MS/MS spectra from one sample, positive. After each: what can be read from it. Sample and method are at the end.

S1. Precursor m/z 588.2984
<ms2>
  <ion mz="157.0590" intensity="31"/>
  <ion mz="173.1264" intensity="61"/>
  <ion mz="174.0914" intensity="75" ion="C11H12NO+"/>
  <ion mz="185.0534" intensity="31"/>
  <ion mz="187.1071" intensity="547" ion="C8H15N2O3+"/>
  <ion mz="188.1097" intensity="69"/>
  <ion mz="198.0862" intensity="84"/>
  <ion mz="201.1260" intensity="45"/>
  <ion mz="202.0813" intensity="715" ion="C7H12N3O4+"/>
  <ion mz="203.0824" intensity="62"/>
  <ion mz="240.0959" intensity="50"/>
  <ion mz="242.0726" intensity="31"/>
  <ion mz="257.1243" intensity="64" ion="C10H17N4O4+"/>
  <ion mz="258.1296" intensity="31"/>
  <ion mz="259.1048" intensity="120" ion="C11H17NO6+•"/>
  <ion mz="268.0918" intensity="128"/>
  <ion mz="275.1366" intensity="93"/>
  <ion mz="285.1200" intensity="999" ion="C11H17N4O5+"/>
  <ion mz="286.1209" intensity="192"/>
  <ion mz="286.1779" intensity="38"/>
  <ion mz="303.1288" intensity="629" ion="C10H23O10+"/>
  <ion mz="304.1331" intensity="132"/>
  <ion mz="312.1644" intensity="50" ion="C12H26NO8+"/>
  <ion mz="356.1949" intensity="32"/>
  <ion mz="384.1877" intensity="168" ion="C16H26N5O6+"/>
  <ion mz="385.1902" intensity="43"/>
  <ion mz="402.1953" intensity="39"/>
  <ion mz="558.0128" intensity="48"/>
</ms2>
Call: Ion C24H42N7O10+, likely [M+H]+ of C24H41N7O10; structure open. Retention 3.2 min.

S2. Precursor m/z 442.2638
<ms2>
  <ion mz="115.0875" intensity="28"/>
  <ion mz="116.0712" intensity="17"/>
  <ion mz="127.0885" intensity="28"/>
  <ion mz="133.0618" intensity="49"/>
  <ion mz="136.0747" intensity="14"/>
  <ion mz="155.0812" intensity="24"/>
  <ion mz="169.1341" intensity="25"/>
  <ion mz="171.0742" intensity="15"/>
  <ion mz="173.0920" intensity="17"/>
  <ion mz="178.0933" intensity="15"/>
  <ion mz="185.0898" intensity="17"/>
  <ion mz="185.1646" intensity="120" ion="C10H21N2O+"/>
  <ion mz="186.1714" intensity="18"/>
  <ion mz="187.1083" intensity="36"/>
  <ion mz="212.0997" intensity="22"/>
  <ion mz="213.0881" intensity="279"/>
  <ion mz="213.1596" intensity="24"/>
  <ion mz="214.0850" intensity="16"/>
  <ion mz="215.1121" intensity="27"/>
  <ion mz="227.1137" intensity="15"/>
  <ion mz="230.1134" intensity="999" ion="C9H16N3O4+"/>
  <ion mz="231.1170" intensity="144"/>
  <ion mz="244.1266" intensity="44"/>
  <ion mz="268.1321" intensity="29"/>
  <ion mz="280.1201" intensity="23"/>
  <ion mz="329.1923" intensity="17"/>
  <ion mz="368.2059" intensity="21"/>
  <ion mz="405.1642" intensity="14"/>
</ms2>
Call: Ion C20H36N5O6+, likely [M+H]+ of C20H35N5O6; structure open. Retention 3.2 min.
Candidates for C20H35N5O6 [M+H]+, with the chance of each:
  CCC(C)C(N)C(=O)NC(C(=O)N1CCCC1C(=O)NC(CC(N)=O)C(=O)O)C(C)C (in silico) 0.10
  CC(C)CC(N)C(=O)NC(C(=O)N1CCCC1C(=O)NC(CC(N)=O)C(=O)O)C(C)C (in silico) 0.07
  not listed 0.83

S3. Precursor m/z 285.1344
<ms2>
  <ion mz="95.0615" intensity="25"/>
  <ion mz="103.0546" intensity="28"/>
  <ion mz="110.0717" intensity="999" ion="C5H8N3+ loss of C10H9NO2"/>
  <ion mz="111.0750" intensity="75"/>
  <ion mz="115.0519" intensity="18"/>
  <ion mz="115.0877" intensity="18"/>
  <ion mz="120.0807" intensity="381" ion="C8H10N+ loss of C7H7N3O2"/>
  <ion mz="121.0860" intensity="39"/>
  <ion mz="129.1017" intensity="23"/>
  <ion mz="130.0633" intensity="34"/>
  <ion mz="133.0655" intensity="32"/>
  <ion mz="141.0661" intensity="18"/>
  <ion mz="144.0827" intensity="19"/>
  <ion mz="166.0610" intensity="115" ion="C7H8N3O2+ loss of C8H9N"/>
  <ion mz="175.0859" intensity="20"/>
  <ion mz="187.0877" intensity="34"/>
  <ion mz="194.0756" intensity="23"/>
  <ion mz="195.0929" intensity="27"/>
  <ion mz="212.1180" intensity="740" ion="C13H14N3+ loss of C2H3NO2"/>
  <ion mz="213.1202" intensity="129"/>
  <ion mz="224.1164" intensity="57"/>
  <ion mz="240.1137" intensity="46" ion="C14H14N3O+ loss of CH3NO"/>
  <ion mz="257.1389" intensity="260" ion="C14H17N4O+ loss of CO"/>
  <ion mz="258.1393" intensity="25"/>
  <ion mz="267.1235" intensity="51" ion="C15H15N4O+ loss of H2O"/>
  <ion mz="268.1078" intensity="134" ion="C15H14N3O2+ loss of NH3"/>
  <ion mz="269.1103" intensity="38"/>
  <ion mz="285.1347" intensity="684" ion="precursor"/>
</ms2>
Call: Ion formula C15H17N4O2+; adduct and structure open. Retention 3.3 min.
Candidates, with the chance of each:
  CYCLO(-HIS-PHE), O=C1NC(Cc2cnc[nH]2)C(=O)NC1Cc1ccccc1 as [M+H]+ 0.49
  Phe-his, NC(Cc1ccccc1)C(=O)NC(Cc1cnc[nH]1)C(=O)O as [M+H-H2O]+ 0.14
  not listed 0.37

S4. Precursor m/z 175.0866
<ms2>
  <ion mz="103.0551" intensity="81" ion="C8H7+ loss of C2H4N2O"/>
  <ion mz="112.0915" intensity="19"/>
  <ion mz="117.0550" intensity="37"/>
  <ion mz="118.0657" intensity="131" ion="C8H8N+ loss of C2H3NO"/>
  <ion mz="120.0807" intensity="24"/>
  <ion mz="128.0472" intensity="39"/>
  <ion mz="130.0657" intensity="999" ion="C9H8N+ loss of CH3NO"/>
  <ion mz="131.0679" intensity="199"/>
  <ion mz="140.0516" intensity="34"/>
  <ion mz="146.0628" intensity="30"/>
  <ion mz="147.0664" intensity="18"/>
  <ion mz="156.0674" intensity="71"/>
  <ion mz="157.0756" intensity="283" ion="C10H9N2+ loss of H2O"/>
  <ion mz="158.0793" intensity="49"/>
  <ion mz="159.0628" intensity="21"/>
  <ion mz="160.0759" intensity="26"/>
  <ion mz="162.1216" intensity="22"/>
  <ion mz="173.0679" intensity="17"/>
</ms2>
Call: Ion C10H11N2O+, likely [M+H]+ of C10H10N2O; structure open. Retention 3.4 min.
Candidates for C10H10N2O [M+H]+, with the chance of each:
  2-amino-1-(1H-indol-3-yl)ethanone, NCC(=O)c1c[nH]c2ccccc12 0.17
  not listed 0.83

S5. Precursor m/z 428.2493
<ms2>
  <ion mz="110.0715" intensity="19"/>
  <ion mz="115.0880" intensity="13"/>
  <ion mz="127.0865" intensity="13"/>
  <ion mz="129.1020" intensity="22"/>
  <ion mz="130.0496" intensity="101" ion="C5H8NO3+"/>
  <ion mz="143.0802" intensity="10"/>
  <ion mz="147.0762" intensity="415" ion="C5H11N2O3+"/>
  <ion mz="148.0786" intensity="25"/>
  <ion mz="155.0809" intensity="15"/>
  <ion mz="157.1337" intensity="114" ion="C8H17N2O+"/>
  <ion mz="158.1357" intensity="11"/>
  <ion mz="171.0759" intensity="20"/>
  <ion mz="185.1276" intensity="13"/>
  <ion mz="198.1214" intensity="13"/>
  <ion mz="226.1195" intensity="15"/>
  <ion mz="227.1022" intensity="143" ion="C10H15N2O4+"/>
  <ion mz="228.1048" intensity="19"/>
  <ion mz="244.1287" intensity="999" ion="C10H18N3O4+ loss of C9H16N2O2"/>
  <ion mz="245.1326" intensity="110"/>
  <ion mz="246.1353" intensity="10"/>
</ms2>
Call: Ion C19H34N5O6+, likely [M+H]+ of C19H33N5O6; structure open. Class: Polypeptides. Retention 3.5 min.
Candidates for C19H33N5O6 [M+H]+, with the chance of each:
  CCC(C)C(NC(=O)C(C)N)C(=O)N1CCCC1C(=O)NC(CCC(N)=O)C(=O)O (in silico) 0.13
  CC(C)CC(NC(=O)C(C)N)C(=O)N1CCCC1C(=O)NC(CCC(N)=O)C(=O)O (in silico) 0.08
  not listed 0.79

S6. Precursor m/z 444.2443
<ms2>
  <ion mz="110.0713" intensity="33"/>
  <ion mz="116.0711" intensity="26"/>
  <ion mz="127.0861" intensity="42" ion="C6H11N2O+"/>
  <ion mz="129.1023" intensity="84" ion="C6H13N2O+"/>
  <ion mz="130.0496" intensity="95" ion="C5H8NO3+"/>
  <ion mz="143.0796" intensity="42"/>
  <ion mz="147.0762" intensity="397" ion="C5H11N2O3+"/>
  <ion mz="148.0785" intensity="31"/>
  <ion mz="155.0814" intensity="46" ion="C7H11N2O2+"/>
  <ion mz="157.0974" intensity="37"/>
  <ion mz="169.1337" intensity="62" ion="C9H17N2O+"/>
  <ion mz="170.1367" intensity="24"/>
  <ion mz="171.0767" intensity="155" ion="C7H11N2O3+"/>
  <ion mz="173.1275" intensity="193"/>
  <ion mz="175.1177" intensity="46"/>
  <ion mz="185.0964" intensity="22"/>
  <ion mz="197.1272" intensity="39"/>
  <ion mz="198.1236" intensity="25"/>
  <ion mz="201.1227" intensity="22"/>
  <ion mz="203.1015" intensity="24"/>
  <ion mz="227.1019" intensity="182" ion="C10H15N2O4+"/>
  <ion mz="228.1059" intensity="33"/>
  <ion mz="230.1128" intensity="31"/>
  <ion mz="244.1287" intensity="999" ion="C10H18N3O4+"/>
  <ion mz="245.1301" intensity="106"/>
  <ion mz="255.1454" intensity="23"/>
  <ion mz="270.1459" intensity="36"/>
  <ion mz="345.1774" intensity="54" ion="C14H25N4O6+ loss of C5H9NO"/>
</ms2>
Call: Ion C19H34N5O7+, likely [M+H]+ of C19H33N5O7; structure open. Retention 3.5 min.

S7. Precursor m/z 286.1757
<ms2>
  <ion mz="110.0713" intensity="999" ion="C5H8N3+ loss of C8H16O4"/>
  <ion mz="112.0856" intensity="98"/>
  <ion mz="115.0862" intensity="104" ion="C5H11N2O+ loss of C8H13NO3"/>
  <ion mz="116.0687" intensity="144"/>
  <ion mz="120.0806" intensity="155" ion="C8H10N+ loss of C5H14N2O4"/>
  <ion mz="124.0865" intensity="173" ion="C6H10N3+ loss of C7H14O4"/>
  <ion mz="127.0858" intensity="813" ion="C6H11N2O+ loss of C7H13NO3"/>
  <ion mz="129.1014" intensity="433" ion="C6H13N2O+ loss of C7H11NO3"/>
  <ion mz="130.0874" intensity="112"/>
  <ion mz="136.0760" intensity="289" ion="C8H10NO+ loss of C5H14N2O3"/>
  <ion mz="141.1028" intensity="124" ion="C7H13N2O+ loss of C6H11NO3"/>
  <ion mz="155.0819" intensity="298" ion="C7H11N2O2+ loss of C6H13NO2"/>
  <ion mz="156.0803" intensity="170" ion="C11H10N+ loss of C2H14N2O4"/>
  <ion mz="158.0914" intensity="124" ion="C6H12N3O2+ loss of C7H12O2"/>
  <ion mz="159.0918" intensity="133" ion="C10H11N2+ loss of C3H13NO4"/>
  <ion mz="162.0900" intensity="154"/>
  <ion mz="170.0586" intensity="167"/>
  <ion mz="175.1149" intensity="198"/>
  <ion mz="176.1199" intensity="176" ion="C12H16O+•"/>
  <ion mz="183.1492" intensity="124" ion="C10H19N2O+ loss of C3H5NO3"/>
  <ion mz="185.0996" intensity="115"/>
  <ion mz="197.1026" intensity="113"/>
  <ion mz="198.1226" intensity="115"/>
  <ion mz="213.0828" intensity="111"/>
  <ion mz="223.1520" intensity="99"/>
  <ion mz="229.1532" intensity="919"/>
  <ion mz="235.1197" intensity="130" ion="C13H17NO3+•"/>
  <ion mz="253.1636" intensity="102"/>
</ms2>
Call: Ion C13H24N3O4+, likely [M+H]+ of C13H23N3O4; structure open. Retention 3.6 min.
Candidates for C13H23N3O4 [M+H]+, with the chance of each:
  Gly-Pro-Ile, CCC(C)C(NC(=O)C1CCCN1C(=O)CN)C(=O)O 0.14
  Gly-Pro-Leu, CC(C)CC(NC(=O)C1CCCN1C(=O)CN)C(=O)O 0.08
  not listed 0.78

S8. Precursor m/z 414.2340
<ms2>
  <ion mz="110.0703" intensity="18"/>
  <ion mz="115.0870" intensity="26"/>
  <ion mz="120.0801" intensity="30"/>
  <ion mz="129.1017" intensity="48" ion="C6H13N2O+"/>
  <ion mz="130.0494" intensity="126" ion="C5H8NO3+"/>
  <ion mz="131.0516" intensity="13"/>
  <ion mz="143.0804" intensity="14"/>
  <ion mz="143.1176" intensity="160" ion="C7H15N2O+"/>
  <ion mz="144.1209" intensity="13"/>
  <ion mz="147.0761" intensity="475" ion="C5H11N2O3+"/>
  <ion mz="148.0790" intensity="27"/>
  <ion mz="155.0823" intensity="16"/>
  <ion mz="171.0756" intensity="22"/>
  <ion mz="171.1490" intensity="13"/>
  <ion mz="183.1475" intensity="12"/>
  <ion mz="198.1234" intensity="16"/>
  <ion mz="203.1006" intensity="12"/>
  <ion mz="226.1192" intensity="20"/>
  <ion mz="226.1548" intensity="35"/>
  <ion mz="227.1026" intensity="167" ion="C10H15N2O4+ loss of C8H17N3O2"/>
  <ion mz="228.1043" intensity="18"/>
  <ion mz="233.1651" intensity="13"/>
  <ion mz="244.1292" intensity="999" ion="C10H18N3O4+ loss of C8H14N2O2"/>
  <ion mz="245.1321" intensity="102"/>
</ms2>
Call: Ion C18H32N5O6+, likely [M+H]+ of C18H31N5O6; structure open. Retention 3.6 min.

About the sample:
Species: Staphylococcus aureus
Mass spectrometer: maXis
Preparation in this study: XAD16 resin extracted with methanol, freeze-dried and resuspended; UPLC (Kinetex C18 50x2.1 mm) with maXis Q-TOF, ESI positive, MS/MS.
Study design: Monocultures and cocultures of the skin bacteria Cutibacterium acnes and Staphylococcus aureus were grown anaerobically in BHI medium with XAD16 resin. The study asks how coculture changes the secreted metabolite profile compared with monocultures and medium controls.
Sample: medium: BHI with XAD16; material: culture XAD16 extract; method: C18 reversed phase, maXis Q-TOF, ESI positive; setting: anaerobic; strain: JE2; treatment: monoculture; extract: methanol-water (4:1)
Project: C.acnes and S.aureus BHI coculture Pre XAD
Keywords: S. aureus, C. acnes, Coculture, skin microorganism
